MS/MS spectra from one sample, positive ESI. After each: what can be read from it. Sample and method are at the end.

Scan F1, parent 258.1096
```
1. (60.0811,25) C3H10N+
2. (70.0653,42)
3. (84.0808,53)
4. (86.0964,70) C5H12N+
5. (104.1069,999) C5H14NO+
6. (124.9997,101) C2H6O4P+
7. (168.0652,22)
8. (184.0730,70) C5H15NO4P+ (C3H6O2 lost)
9. (240.0835,22)
10. (258.1096,101) C8H21NO6P+ precursor
```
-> [M]+ of Glycero-3-phosphocholine (C8H21NO6P); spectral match. C[N+](C)(C)CCOP(=O)(O)OCC(O)CO. Belongs to Lipids and lipid-like molecules / Glycerophospholipids. Observed at 19 s.

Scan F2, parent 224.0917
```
1. (55.0546,95) C4H7+
2. (84.0809,82) C5H10N+
3. (101.0596,191) C5H9O2+
4. (123.0552,129)
5. (124.0392,118) C6H6NO2+
6. (138.0547,74) C7H8NO2+ (C4H6O2 lost)
7. (164.0704,117) C9H10NO2+ (C2H4O2 lost)
8. (166.0500,64) C8H8NO3+ (C3H6O lost)
9. (178.0853,67) C10H12NO2+ (CH2O2 lost)
10. (224.0917,999) C11H14NO4+ precursor
```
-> Composition C11H14NO4+; not identified further. Estimated probability 0.97. Observed at 21 s.

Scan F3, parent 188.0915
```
1. (70.0653,322) C4H8N+
2. (72.0810,197) C4H10N+
3. (84.0807,357) C5H10N+
4. (126.0911,239) C7H12NO+ (CH2O3 lost)
5. (128.0704,999) C6H10NO2+ (C2H4O2 lost)
6. (142.0861,761) C7H12NO2+ (CH2O2 lost)
7. (144.1016,246) C7H14NO2+ (CO2 lost)
8. (170.0638,296)
9. (170.1174,329)
10. (188.0916,560) C8H14NO4+ precursor
```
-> Ion C8H14NO4+, likely [M+H]+ of C8H13NO4; structure open. Estimated probability 0.88. Observed at 21 s.

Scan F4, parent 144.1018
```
1. (70.0653,108) C4H8N+ (C3H6O2 lost)
2. (84.0808,295) C5H10N+ (C2H4O2 lost)
3. (84.9597,315)
4. (98.0599,112) C5H8NO+ (C2H6O lost)
5. (98.0963,999) C6H12N+ (CH2O2 lost)
6. (113.0293,130)
7. (122.0191,211)
8. (126.0369,151)
9. (130.9817,103)
10. (144.1017,931) C7H14NO2+ precursor
```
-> Composition C7H14NO2+; not identified further. Estimated probability 1.00. Observed at 22 s.

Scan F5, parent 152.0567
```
1. (109.0509,7) C4H5N4+ (HNCO lost)
2. (110.0348,67) C4H4N3O+ (CH2N2 lost)
3. (111.9685,11)
4. (124.0758,11)
5. (128.0452,37)
6. (128.9862,13)
7. (134.0598,14)
8. (135.0298,41) C5H3N4O+ (NH3 lost)
9. (136.0141,9)
10. (152.0567,999) C5H6N5O+ precursor
```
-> Composition C5H6N5O+; not identified further. Class: Imidazopyrimidines. Estimated probability 1.00. Observed at 23 s.

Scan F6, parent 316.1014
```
1. (70.0654,439) C4H8N+
2. (84.0808,779) C5H10N+
3. (121.0283,756) C7H5O2+
4. (122.0711,456)
5. (150.0546,371) C8H8NO2+
6. (151.0385,833) C8H7O3+
7. (178.0500,358) C9H8NO3+
8. (179.0339,999) C9H7O4+
9. (196.0596,467) C9H10NO4+
10. (316.1022,911) C13H18NO8+ precursor
```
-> Ion formula probably C13H18NO8+. Estimated probability 0.76. Observed at 23 s.
Chance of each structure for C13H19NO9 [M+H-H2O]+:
- 5-N-Acetyl-9-O-acetyl-2-deoxy-2,3-didehydro-neuraminic acid, CC(=O)NC1C(O)C=C(C(=O)O)OC1C(O)C(O)COC(C)=O, p=12%
- other, p=88%

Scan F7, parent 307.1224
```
1. (70.0653,34)
2. (84.0807,309) C5H10N+
3. (110.0709,31)
4. (122.0711,414) C6H8N3+
5. (129.1019,39)
6. (130.0864,91) C6H12NO2+
7. (132.0840,418) C6H14NS+
8. (144.0476,373) C6H10NOS+
9. (164.0816,999) C8H10N3O+
10. (175.0223,32)
```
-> Ion C14H19N4O2S+, likely [M]+ of C14H19N4O2S; structure open. Estimated probability 0.98. Observed at 25 s.
Chance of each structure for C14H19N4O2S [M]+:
- CC(=O)OCCc1sc[n+](Cc2cnc(C)nc2N)c1C, p=23%
- CC(=O)Nc1nc(C)ncc1C[n+]1csc(CCO)c1C (in silico), p=13%
- CC(=O)Nc1ccc(C[n+]2csc(CCO)c2C)c(N)n1, p=4%
- other, p=60%

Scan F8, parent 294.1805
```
1. (72.0811,84) C4H10N+
2. (84.0808,999) C5H10N+
3. (87.0439,139) C4H7O2+
4. (102.0912,74) C5H12NO+
5. (120.0807,137) C8H10N+
6. (129.1022,251) C6H13N2O+
7. (136.0390,64) C7H6NO2+
8. (197.0530,74)
9. (206.1178,181) C12H16NO2+ (C3H8N2O lost)
10. (294.1805,256) C15H24N3O3+ precursor
```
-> Composition C15H24N3O3+; not identified further. Class: Carboxylic acids and derivatives. Estimated probability 0.99. Observed at 26 s.

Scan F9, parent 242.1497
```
1. (83.0604,999) C4H7N2+
2. (84.0443,243) C4H6NO+
3. (84.0809,127) C5H10N+
4. (86.0965,306) C5H12N+
5. (129.0659,135) C5H9N2O2+
6. (129.1024,54) C6H13N2O+
7. (132.1023,146) C6H14NO2+
8. (196.1443,436) C10H18N3O+ (CH2O2 lost)
9. (197.1292,215) C10H17N2O2+ (CH3NO lost)
10. (242.1495,913) C11H20N3O3+ precursor
```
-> Composition C11H20N3O3+; not identified further. Class: Carboxylic acids and derivatives. Estimated probability 0.99. Observed at 32 s.
Chance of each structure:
- Gln-Leu, CC(C)CC(NC(=O)C(N)CCC(N)=O)C(=O)O as [M+H-H2O]+, p=8%
- CC(C)CC1NC(=O)C(CCC(N)=O)NC1=O as [M+H]+, p=6%
- Gln-Ile, CCC(C)C(NC(=O)C(N)CCC(N)=O)C(=O)O as [M+H-H2O]+, p=3%
- other, p=83%

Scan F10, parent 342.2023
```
1. (95.0603,52) C5H7N2+
2. (109.1178,11)
3. (110.0712,496) C5H8N3+
4. (112.0868,28) C5H10N3+
5. (132.9553,10)
6. (156.0767,202) C6H10N3O2+
7. (280.0136,14)
8. (296.1963,310) C15H26N3O3+ (CH2O2 lost)
9. (298.2127,16)
10. (342.2021,999) C16H28N3O5+ precursor
```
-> Ion C16H28N3O5+, likely [M+H]+ of C16H27N3O5; structure open. Class: Carboxylic acids and derivatives. Estimated probability 0.87. Observed at 41 s.
Chance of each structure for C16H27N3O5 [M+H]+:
- O=C(CC(O)CCCCCCCO)NC(Cc1cnc[nH]1)C(=O)O (in silico), p=16%
- other, p=84%

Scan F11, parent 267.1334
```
1. (72.0809,63) C4H10N+
2. (74.0602,999) C3H8NO+
3. (84.9599,91)
4. (120.0805,490) C8H10N+ phenylalanine immonium
5. (137.0598,68) C8H9O2+
6. (166.0860,615) C9H12NO2+ (*NC(Cc1ccccc1)C(=O)O)
7. (166.2137,67)
8. (221.1283,81) C12H17N2O2+ (CH2O2 lost)
9. (250.1426,89)
10. (267.1353,109) C13H19N2O4+ precursor
```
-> Neutral formula C13H18N2O4 ([M+H]+); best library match H-Thr-Phe-OH, SMILES CC(O)C(N)C(=O)NC(Cc1ccccc1)C(=O)O. Belongs to Organic acids and derivatives / Carboxylic acids and derivatives. Observed at 56 s.

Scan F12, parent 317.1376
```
1. (82.0654,57)
2. (123.0439,999) C7H7O2+
3. (137.0597,104) C8H9O2+
4. (149.0597,346) C9H9O2+
5. (163.0753,188) C10H11O2+
6. (175.0752,801) C11H11O2+
7. (258.1701,84)
8. (271.1083,186)
9. (299.1276,284) C18H19O4+ (H2O lost)
10. (312.8917,59)
```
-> Composition C18H21O5+; not identified further. Estimated probability 1.00. Observed at 151 s.

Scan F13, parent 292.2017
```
1. (72.0810,444) C4H10N+
2. (133.0318,75)
3. (147.0440,355) C9H7O2+
4. (166.0858,303) C9H12NO2+
5. (167.0895,64)
6. (186.1311,64)
7. (204.1020,999) C12H14NO2+ (C4H12N2 lost)
8. (232.1350,72)
9. (275.1747,132) C16H23N2O2+ (NH3 lost)
10. (292.2003,350) C16H26N3O2+ precursor
```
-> Composition C16H26N3O2+; not identified further. Estimated probability 0.99. Observed at 181 s.

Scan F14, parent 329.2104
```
1. (81.0701,150) C6H9+
2. (95.0855,81) C7H11+
3. (119.0854,85) C9H11+
4. (145.1012,214) C11H13+
5. (147.1168,176) C11H15+
6. (159.1167,292) C12H15+
7. (173.1318,166) C13H17+
8. (265.1942,143) C20H25+ (CH2O2 + H2O lost)
9. (311.1994,499) C21H27O2+ (H2O lost)
10. (329.2122,999) C21H29O3+ precursor
```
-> Composition C21H29O3+; not identified further. Estimated probability 0.99. Observed at 206 s.

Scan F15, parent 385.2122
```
1. (72.0810,460) C4H10N+
2. (107.0487,23)
3. (121.0647,163) C8H9O+
4. (149.0597,300) C9H9O2+
5. (219.1493,42) C13H19N2O+
6. (220.1331,999) C13H18NO2+
7. (221.1366,66)
8. (237.1596,709) C13H21N2O2+
9. (238.1632,46)
10. (385.2136,245) C22H29N2O4+ precursor
```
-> Composition C22H29N2O4+; not identified further. Estimated probability 0.98. Observed at 212 s.

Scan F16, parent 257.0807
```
1. (95.0491,184) C6H7O+ (*c1ccc(O)cc1)
2. (107.0491,201) C7H7O+
3. (121.0650,34) C8H9O+
4. (123.0439,999) C7H7O2+
5. (124.0476,29)
6. (135.0438,130) C8H7O2+
7. (137.0234,74) C7H5O3+
8. (140.0681,88)
9. (163.0389,463) C9H7O3+ (*C1COc2cc(O)ccc2C1=O)
10. (257.0809,460) C15H13O4+ precursor
```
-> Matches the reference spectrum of Dihydrodaidzein. Formula C15H12O4, ion [M+H]+, structure c1cc(O)ccc1C1COc2cc(O)ccc2C1=O. Observed at 219 s.

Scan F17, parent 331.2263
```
1. (107.0854,233) C8H11+
2. (135.1166,323) C10H15+
3. (147.1167,325) C11H15+
4. (149.1326,272) C11H17+
5. (161.1323,530) C12H17+
6. (175.1478,356) C13H19+
7. (185.1326,209) C14H17+
8. (231.1385,237) C15H19O2+
9. (313.2148,599) C21H29O2+ (H2O lost)
10. (331.2267,999) C21H31O3+ precursor
```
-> Composition C21H31O3+; not identified further. Class: Steroids and steroid derivatives. Estimated probability 0.99. Observed at 250 s.

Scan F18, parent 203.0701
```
1. (115.0540,180) C9H7+ (C3H4O3 lost)
2. (139.9825,60)
3. (143.0490,180) C10H7O+ (C2H4O2 lost)
4. (147.0808,49) C10H11O+ (C2O2 lost)
5. (157.1013,51)
6. (160.0514,83) C10H8O2+•
7. (171.0440,84) C11H7O2+ (CH4O lost)
8. (175.0748,77) C11H11O2+ (CO lost)
9. (188.0462,72) C11H8O3+•
10. (203.0701,999) C12H11O3+ precursor
```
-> Composition C12H11O3+; not identified further. Estimated probability 1.00. Observed at 252 s.
Chance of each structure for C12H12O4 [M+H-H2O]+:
- Feruperic acid, COc1cc(C=CC=CC(=O)O)ccc1O, p=9%
- Niveoglaucin A, COc1c(O)cccc1C=CC=CC(=O)O, p=5%
- other, p=86%

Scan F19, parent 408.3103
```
1. (95.0855,76) C7H11+
2. (105.0700,52) C8H9+
3. (107.0856,64) C8H11+
4. (145.1012,79) C11H13+
5. (159.1166,146) C12H15+
6. (173.1314,50) C13H17+
7. (213.1633,61) C16H21+
8. (355.2633,999) C24H35O2+ (2 H2O + NH3 lost)
9. (356.2672,48)
10. (373.2749,212) C24H37O3+ (H2O + NH3 lost)
```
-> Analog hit: ChenoDeoxyCholic acid | CC(CCC(=O)O)C1CCC2C3C(O)CC4CC(O)CCC4(C)C3CCC12C | [M+NH4]+ | delta -2.0157 | -H2. So [M+NH4]+ of C24H38O4. Most simply two fewer hydrogens (one more ring or double bond), position undetermined. The formula is firmer than the structure. Observed at 260 s.

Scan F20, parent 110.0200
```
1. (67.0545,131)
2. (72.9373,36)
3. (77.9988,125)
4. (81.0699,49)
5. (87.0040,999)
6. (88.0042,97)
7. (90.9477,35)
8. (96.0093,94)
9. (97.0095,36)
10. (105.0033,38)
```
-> Not annotated. Observed at 301 s.

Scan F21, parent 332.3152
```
1. (58.0654,26) C3H8N+
2. (72.0808,8) C4H10N+
3. (102.0912,135) C5H12NO+
4. (146.1172,25) C7H16NO2+
5. (164.1277,42) C7H18NO3+
6. (226.2533,15) C15H32N+
7. (239.0929,8)
8. (244.2635,11) C15H34NO+ (C4H8O2 lost)
9. (317.1133,7)
10. (332.3154,999) C19H42NO3+ precursor
```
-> Ion C19H42NO3+, likely [M]+ of C19H42NO3; structure open. Class: Organonitrogen compounds. Estimated probability 0.92. Observed at 304 s.
Chance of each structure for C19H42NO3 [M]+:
- CCCCCCCCCCCC[N+](C)(CCO)CCOCCO (in silico), p=22%
- other, p=78%

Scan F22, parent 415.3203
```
1. (93.0699,184) C7H9+
2. (95.0856,198) C7H11+
3. (107.0855,351) C8H11+
4. (119.0852,98) C9H11+
5. (121.1009,106) C9H13+
6. (145.1009,106) C11H13+
7. (147.1169,239) C11H15+
8. (159.1169,253) C12H15+
9. (397.3105,999) C27H41O2+ (H2O lost)
10. (415.3219,468) C27H43O3+ precursor
```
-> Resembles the [M+H-2H2O]+ spectrum of Muricholic acid (CC(CCC(=O)O)C1CCC2C3C(O)C(O)C4CC(O)CCC4(C)C3CCC12C, m/z 373.2737); the precursor differs by +C3H6. Ion formula C27H43O3+. Treat the relationship as a lead only. Observed at 306 s.

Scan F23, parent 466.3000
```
1. (95.0855,212) C7H11+
2. (121.1015,128) C9H13+
3. (126.0218,999) C2H8NO3S+
4. (135.1169,238) C10H15+
5. (149.1325,99) C11H17+
6. (163.1480,88) C12H19+
7. (208.0637,111) C7H14NO4S+
8. (323.2731,254) C24H35+
9. (341.2846,238) C24H37O+
10. (466.2988,517) C26H44NO4S+ precursor
```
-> Composition C26H44NO4S+; not identified further. Class: Steroids and steroid derivatives. Estimated probability 1.00. Observed at 314 s.

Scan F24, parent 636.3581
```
1. (55.0547,65) C4H7+
2. (101.0597,164) C5H9O2+
3. (111.0438,528) C6H7O2+
4. (129.0545,757) C6H9O3+
5. (147.0649,372) C6H11O4+
6. (183.1019,243) C10H15O3+
7. (201.1118,999) C10H17O4+
8. (329.1596,60) C16H25O7+
9. (389.2148,51)
10. (401.2157,96) C20H33O8+
```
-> Ion C30H54NO13+, likely [M+NH4]+ of C30H50O13; structure open. Estimated probability 0.94. Observed at 318 s.
Chance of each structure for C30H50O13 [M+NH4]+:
- O=C(O)CCCCC(=O)OCCCCOC(=O)CCCCC(=O)OCCCCOC(=O)CCCCC(=O)OCCCCO (in silico), p=19%
- other, p=81%

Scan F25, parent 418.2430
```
1. (55.0546,140) C4H7+
2. (101.0597,211) C5H9O2+
3. (111.0440,482) C6H7O2+
4. (129.0544,624) C6H9O3+
5. (147.0650,283) C6H11O4+
6. (183.1015,296) C10H15O3+
7. (201.1119,999) C10H17O4+
8. (202.1162,70)
9. (329.1588,113)
10. (401.2162,183) C20H33O8+ (NH3 lost)
```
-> Level 3: C20H32O8 | [M+NH4]+ | (AA-BD)2 cylic or isomer | O=C1CCCCC(=O)OCCCCOC(=O)CCCCC(=O)OCCCCO1. Observed at 324 s.

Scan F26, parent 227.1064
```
1. (90.9766,67)
2. (91.0542,325) C7H7+
3. (117.0697,146) C9H9+
4. (121.0649,125) C8H9O+
5. (129.0702,81) C10H9+ (C5H6O2 lost)
6. (141.0950,71)
7. (149.0600,258) C9H9O2+ (C6H6 lost)
8. (167.0847,80) C13H11+ (C2H4O2 lost)
9. (200.1807,70)
10. (227.1062,999) C15H15O2+ precursor
```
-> Composition C15H15O2+; not identified further. Estimated probability 1.00. Observed at 332 s.

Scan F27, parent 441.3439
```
1. (81.0700,39) C6H9+
2. (95.0854,75) C7H11+
3. (107.0852,44) C8H11+
4. (109.1011,30) C8H13+
5. (121.1012,26) C9H13+
6. (135.1170,38) C10H15+
7. (149.0959,113) C10H13O+
8. (161.1325,28) C12H17+
9. (189.1639,23) C14H21+
10. (441.3440,999) C26H46N2NaO2+ precursor
```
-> Composition C26H46N2NaO2+; not identified further. This ion alone may not settle the call. Estimated probability 0.92. Observed at 333 s.

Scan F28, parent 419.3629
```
1. (81.0699,83) C6H9+
2. (105.0698,999) C8H9+
3. (117.0697,156) C9H9+
4. (119.0855,153) C9H11+
5. (120.0892,142)
6. (122.0975,83)
7. (131.0855,385) C10H11+
8. (145.1017,93) C11H13+
9. (384.3256,828) C26H42NO+ (H2O + NH3 lost)
10. (401.3529,133) C26H45N2O+ (H2O lost)
```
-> Ion C26H47N2O2+, likely [M+H]+ of C26H46N2O2; structure open. Estimated probability 0.82. Observed at 333 s.

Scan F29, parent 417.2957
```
1. (60.0447,64) C2H6NO+
2. (95.0853,61) C7H11+
3. (106.0497,430) C3H8NO3+
4. (116.0337,101) C4H6NO3+
5. (119.0855,111) C9H11+
6. (120.0890,63)
7. (145.0608,999) C5H9N2O3+
8. (237.2210,117) C16H29O+
9. (381.2751,87) C21H37N2O4+ (2 H2O lost)
10. (399.2834,184) C21H39N2O5+ (H2O lost)
```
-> Ion C21H41N2O6+, likely [M+H]+ of C21H40N2O6; structure open. Class: Carboxylic acids and derivatives. Estimated probability 0.94. Observed at 363 s.
Chance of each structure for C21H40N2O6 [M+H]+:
- CCCCCCCCCCCCCC(O)CC(=O)NCC(=O)NC(CO)C(=O)O (in silico), p=15%
- CC(C)CCCCCCCCCCC(O)CC(=O)NCC(=O)NC(CO)C(=O)O (in silico), p=6%
- other, p=79%

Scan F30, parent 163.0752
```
1. (72.9373,193)
2. (90.9474,80)
3. (93.0701,49) C7H9+ (C3H2O2 lost)
4. (100.0242,184)
5. (105.0334,999) C7H5O+ (C3H6O lost)
6. (107.0855,50) C8H11+ (C2O2 lost)
7. (113.9636,378)
8. (118.0349,53)
9. (131.9742,175)
10. (163.0752,249) C10H11O2+ precursor
```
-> Composition C10H11O2+; not identified further. Estimated probability 0.92. Observed at 393 s.
Chance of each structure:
- Benzoylacetone, CC(=O)CC(=O)c1ccccc1 as [M+H]+, p=30%
- Allyl benzoate, C=CCOC(=O)c1ccccc1 as [M+H]+, p=6%
- 2-hydroxypropyl benzoate, CC(O)COC(=O)c1ccccc1 as [M+H-H2O]+, p=5%
- 3-hydroxypropyl benzoate, O=C(OCCCO)c1ccccc1 as [M+H-H2O]+, p=3%
- other, p=56%

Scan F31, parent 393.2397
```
1. (57.0703,229) C4H9+
2. (69.0702,64) C5H9+
3. (71.0858,261) C5H11+
4. (81.0699,125) C6H9+
5. (83.0854,118) C6H11+
6. (85.1011,166) C6H13+
7. (95.0853,197) C7H11+
8. (98.9841,243) H4O4P+
9. (109.1009,130) C8H13+
10. (155.0101,999) C3H8O5P+
```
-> Composition C19H38O6P+; not identified further. Estimated probability 1.00. Observed at 405 s.
Chance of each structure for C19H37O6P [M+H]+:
- CPA(16:0/0:0), CCCCCCCCCCCCCCCC(=O)OCC1COP(=O)(O)O1, p=30%
- other, p=70%

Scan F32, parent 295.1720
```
1. (69.0702,172) C5H9+
2. (105.0697,267) C8H9+
3. (133.0647,451) C9H9O+
4. (134.0722,189) C9H10O+•
5. (135.0804,999) C9H11O+
6. (151.0754,270) C9H11O2+
7. (165.0368,472) C9H9OS+
8. (179.0527,146) C10H11OS+
9. (277.1623,135) C17H25OS+ (H2O lost)
10. (295.1714,116) C17H27O2S+ precursor
```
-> Ion formula probably C17H27O2S+. Estimated probability 0.79. Observed at 432 s.

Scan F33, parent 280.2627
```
1. (67.0545,307) C5H7+
2. (69.0701,440) C5H9+
3. (81.0700,660) C6H9+
4. (83.0855,507) C6H11+
5. (95.0854,999) C7H11+
6. (97.1012,335) C7H13+
7. (109.1010,495) C8H13+
8. (245.2264,465) C18H29+ (H2O + NH3 lost)
9. (263.2362,608) C18H31O+ (NH3 lost)
10. (280.2629,589) C18H34NO+ precursor
```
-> Composition C18H34NO+; not identified further. Class: Fatty Acyls. Estimated probability 1.00. Observed at 438 s.

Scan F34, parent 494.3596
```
1. (84.0812,61) C5H10N+
2. (107.9820,65)
3. (155.0103,70) C3H8O5P+
4. (173.7923,79)
5. (322.3466,999) C22H44N+
6. (323.3490,111)
7. (340.3581,486) C22H46NO+
8. (476.3489,101)
9. (494.3574,98) C25H53NO6P+ precursor
```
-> [M+H]+ of LPE O-20:1, C25H52NO6P; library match, given at the level the spectrum supports. Double-bond position and branching are not determined. Observed at 464 s.

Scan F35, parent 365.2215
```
1. (57.0702,43) C4H9+
2. (235.0862,38)
3. (238.0708,54)
4. (251.0811,775) C15H11N2O2+
5. (252.0883,387) C15H12N2O2+•
6. (253.0965,504) C15H13N2O2+
7. (265.0966,999) C16H13N2O2+
8. (266.1000,378)
9. (350.1982,208) C22H26N2O2+•
10. (365.2217,926) C23H29N2O2+ precursor
```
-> Ion C23H29N2O2+, likely [M+H]+ of C23H28N2O2; structure open. Class: Anthracenes. Estimated probability 0.99. Observed at 506 s.
Chance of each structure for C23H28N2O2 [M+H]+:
- 1-(methylamino)-4-(octylamino)anthracene-9,10-dione, CCCCCCCCNc1ccc(NC)c2c1C(=O)c1ccccc1C2=O, p=47%
- 1-(2-ethylhexylamino)-4-(methylamino)anthracene-9,10-dione, CCCCC(CC)CNc1ccc(NC)c2c1C(=O)c1ccccc1C2=O, p=18%
- other, p=35%

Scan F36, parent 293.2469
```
1. (67.0545,834) C5H7+
2. (69.0702,103) C5H9+
3. (81.0700,999) C6H9+
4. (83.0856,79) C6H11+
5. (95.0853,979) C7H11+
6. (109.1012,517) C8H13+
7. (123.1166,369) C9H15+
8. (135.1172,97) C10H15+
9. (261.2222,95) C18H29O+ (CH4O lost)
10. (293.2457,145) C19H33O2+ precursor
```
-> Composition C19H33O2+; not identified further. Class: Fatty Acyls. Estimated probability 1.00. Observed at 510 s.

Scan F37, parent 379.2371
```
1. (236.0692,21)
2. (251.0808,876) C15H11N2O2+
3. (252.0853,44)
4. (307.1439,25)
5. (308.1510,990) C19H20N2O2+•
6. (309.1552,175)
7. (321.1588,370) C20H21N2O2+ (C4H10 lost)
8. (322.1627,230)
9. (361.2238,30)
10. (379.2372,999) C24H31N2O2+ precursor
```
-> Ion C24H31N2O2+, likely [M+H]+ of C24H30N2O2; structure open. Class: Anthracenes. Estimated probability 1.00. Observed at 530 s.
Chance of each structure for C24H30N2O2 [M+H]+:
- 1,4-bis(pentylamino)anthracene-9,10-dione, CCCCCNc1ccc(NCCCCC)c2c1C(=O)c1ccccc1C2=O, p=48%
- 1,4-bis(3-methylbutylamino)anthracene-9,10-dione, CC(C)CCNc1ccc(NCCC(C)C)c2c1C(=O)c1ccccc1C2=O, p=5%
- 1,4-bis(2-methylbutylamino)anthracene-9,10-dione, CCC(C)CNc1ccc(NCC(C)CC)c2c1C(=O)c1ccccc1C2=O, p=4%
- 1,5-bis(pentylamino)anthracene-9,10-dione, CCCCCNc1cccc2c1C(=O)c1cccc(NCCCCC)c1C2=O, p=3%
- other, p=40%

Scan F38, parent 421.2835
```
1. (251.0810,999) C15H11N2O2+
2. (252.0856,89)
3. (308.1509,215) C19H20N2O2+•
4. (309.1588,215) C19H21N2O2+
5. (321.1591,920) C20H21N2O2+
6. (322.1623,355)
7. (350.1986,335) C22H26N2O2+•
8. (351.2039,45)
9. (363.2064,20)
10. (421.2833,752) C27H37N2O2+ precursor
```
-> Ion C27H37N2O2+, likely [M+H]+ of C27H36N2O2; structure open. Estimated probability 0.99. Observed at 566 s.
Chance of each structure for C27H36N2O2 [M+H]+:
- 1-(2-ethylhexylamino)-4-(pentylamino)anthracene-9,10-dione, CCCCCNc1ccc(NCC(CC)CCCC)c2c1C(=O)c1ccccc1C2=O, p=10%
- CCCCCCCCNc1ccc(NCCCCC)c2c1C(=O)c1ccccc1C2=O (in silico), p=9%
- CCCCC(CC)CNc1ccc(NCCC(C)C)c2c1C(=O)c1ccccc1C2=O, p=9%
- other, p=72%

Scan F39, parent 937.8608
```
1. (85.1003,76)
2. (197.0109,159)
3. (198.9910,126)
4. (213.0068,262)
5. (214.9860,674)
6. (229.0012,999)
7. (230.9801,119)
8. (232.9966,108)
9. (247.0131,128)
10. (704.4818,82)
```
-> No confident match or formula. Observed at 648 s.

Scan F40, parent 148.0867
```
1. (80.0495,51) C5H6N+ (C3H4N2 lost)
2. (107.0604,59) C6H7N2+ (C2H3N lost)
3. (108.0556,111) C5H6N3+ (C3H4 lost)
4. (108.0677,38) C6H8N2+•
5. (121.0759,81) C7H9N2+ (HCN lost)
6. (122.0711,34) C6H8N3+ (C2H2 lost)
7. (123.9642,89)
8. (124.9682,68)
9. (126.0658,40)
10. (148.0865,999) C8H10N3+ precursor
```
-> Composition C8H10N3+; not identified further. May be an in-source fragment. Estimated probability 1.00. Observed at 703 s.

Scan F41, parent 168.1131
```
1. (86.0601,265) C4H8NO+ (C4H6N2 lost)
2. (109.0760,999) C6H9N2+ (C2H5NO lost)
3. (110.0602,130) C6H8NO+ (C2H6N2 lost)
4. (125.0818,251)
5. (126.0771,184)
6. (126.1023,151) C6H12N3+ (C2H2O lost)
7. (127.0863,165) C6H11N2O+ (C2H3N lost)
8. (150.1025,161) C8H12N3+ (H2O lost)
9. (151.0867,125) C8H11N2O+ (NH3 lost)
10. (168.1127,791) C8H14N3O+ precursor
```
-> Ion C8H14N3O+, likely [M+H]+ of C8H13N3O; structure open. Estimated probability 0.85. Observed at 708 s.

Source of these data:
Source: Mus musculus
MS platform: Q Exactive
Treatment: MV
Method: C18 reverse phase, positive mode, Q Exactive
Latitude and longitude as deposited: 42.06 N, 87.67 W
Material: stool
Time: post stress
Strain: C57BL/6N
Sleep: ad libitum
Extract: methanol-water (1:1)
Data set: ONR Primary - Stool
Keywords: sleep, GNPS, ONR, Stool, Metabolomics
